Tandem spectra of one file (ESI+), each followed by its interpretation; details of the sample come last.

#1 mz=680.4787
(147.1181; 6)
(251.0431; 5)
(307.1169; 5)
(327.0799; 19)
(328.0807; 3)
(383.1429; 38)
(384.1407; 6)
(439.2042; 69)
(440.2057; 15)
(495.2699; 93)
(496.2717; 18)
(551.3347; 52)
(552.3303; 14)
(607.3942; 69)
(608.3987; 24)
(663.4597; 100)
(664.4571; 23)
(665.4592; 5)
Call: Composition C42H67NO4P+; not identified further. Class: Organic phosphoric acids and derivatives. (p = 0.94). It comes off at 6.9 min.

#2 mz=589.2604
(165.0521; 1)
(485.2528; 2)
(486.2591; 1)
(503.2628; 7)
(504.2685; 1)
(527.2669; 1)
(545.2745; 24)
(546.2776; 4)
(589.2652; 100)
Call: Ion C29H42NaO11+, likely [M+Na]+ of C29H42O11; structure open. (p = 0.99). It comes off at 3.0 min.
Chance of each structure for C29H42O11 [M+Na]+: C=C1CCC2C(C)(COC3OC(COC(=O)CC(=O)O)C(O)C(O)C3O)CCCC2(C)C1CCC1=CCOC1=O, p=0.13; something else, p=0.87

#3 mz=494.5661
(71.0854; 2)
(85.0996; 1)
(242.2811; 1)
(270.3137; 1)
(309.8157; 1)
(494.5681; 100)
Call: Composition C34H72N+; not identified further. Class: Organonitrogen compounds. (p = 1.00). It comes off at 5.2 min.

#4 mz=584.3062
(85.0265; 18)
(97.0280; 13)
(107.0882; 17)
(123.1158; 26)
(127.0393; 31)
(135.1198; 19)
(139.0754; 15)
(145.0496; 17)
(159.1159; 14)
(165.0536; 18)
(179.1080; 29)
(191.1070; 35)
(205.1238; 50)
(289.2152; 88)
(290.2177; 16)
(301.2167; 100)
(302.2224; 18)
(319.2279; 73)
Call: Ion C29H46NO11+, likely [M+NH4]+ of C29H42O11; structure open. (p = 0.95). It comes off at 3.1 min.
Chance of each structure for C29H42O11 [M+NH4]+: C=C1CCC2C(C)(COC3OC(COC(=O)CC(=O)O)C(O)C(O)C3O)CCCC2(C)C1CCC1=CCOC1=O, p=0.33; something else, p=0.67

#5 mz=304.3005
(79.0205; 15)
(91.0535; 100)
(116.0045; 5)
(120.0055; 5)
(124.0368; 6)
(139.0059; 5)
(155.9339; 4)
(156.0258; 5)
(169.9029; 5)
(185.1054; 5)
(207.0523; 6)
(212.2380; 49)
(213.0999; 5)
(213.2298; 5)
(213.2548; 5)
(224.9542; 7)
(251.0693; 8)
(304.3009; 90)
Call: Composition C21H38N+; not identified further. Class: Benzene and substituted derivatives. (p = 0.99). It comes off at 3.7 min.

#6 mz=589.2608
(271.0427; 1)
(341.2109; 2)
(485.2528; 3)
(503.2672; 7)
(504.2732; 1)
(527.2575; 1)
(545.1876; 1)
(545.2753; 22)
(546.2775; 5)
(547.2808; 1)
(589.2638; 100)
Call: Ion C29H42NaO11+, likely [M+Na]+ of C29H42O11; structure open. (p = 0.99). It comes off at 3.0 min.
Chance of each structure for C29H42O11 [M+Na]+: C=C1CCC2C(C)(COC3OC(COC(=O)CC(=O)O)C(O)C(O)C3O)CCCC2(C)C1CCC1=CCOC1=O, p=0.13; something else, p=0.87

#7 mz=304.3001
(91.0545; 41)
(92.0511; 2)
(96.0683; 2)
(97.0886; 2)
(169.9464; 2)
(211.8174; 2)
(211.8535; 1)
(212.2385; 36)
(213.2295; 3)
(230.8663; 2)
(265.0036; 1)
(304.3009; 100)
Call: Composition C21H38N+; not identified further. Class: Benzene and substituted derivatives. (p = 0.99). It comes off at 7.7 min.

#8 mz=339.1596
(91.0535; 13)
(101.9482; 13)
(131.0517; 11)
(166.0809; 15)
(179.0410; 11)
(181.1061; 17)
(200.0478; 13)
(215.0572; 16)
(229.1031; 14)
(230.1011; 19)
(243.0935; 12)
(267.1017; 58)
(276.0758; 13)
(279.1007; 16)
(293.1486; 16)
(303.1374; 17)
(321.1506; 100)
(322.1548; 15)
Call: Composition C21H23O4+; not identified further. (p = 0.93). It comes off at 3.7 min.
Chance of each structure for C21H24O5 [M+H-H2O]+: COc1cc(CCc2ccccc2)c(C(=O)O)c2c1CC(C(C)(C)O)O2, p=0.30; something else, p=0.70

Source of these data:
Acquired on: Maxis II HD Bruker q-TOF
Preparation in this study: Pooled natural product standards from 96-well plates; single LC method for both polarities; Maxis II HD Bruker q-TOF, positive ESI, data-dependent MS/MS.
Sample metadata: run type: standard
Study: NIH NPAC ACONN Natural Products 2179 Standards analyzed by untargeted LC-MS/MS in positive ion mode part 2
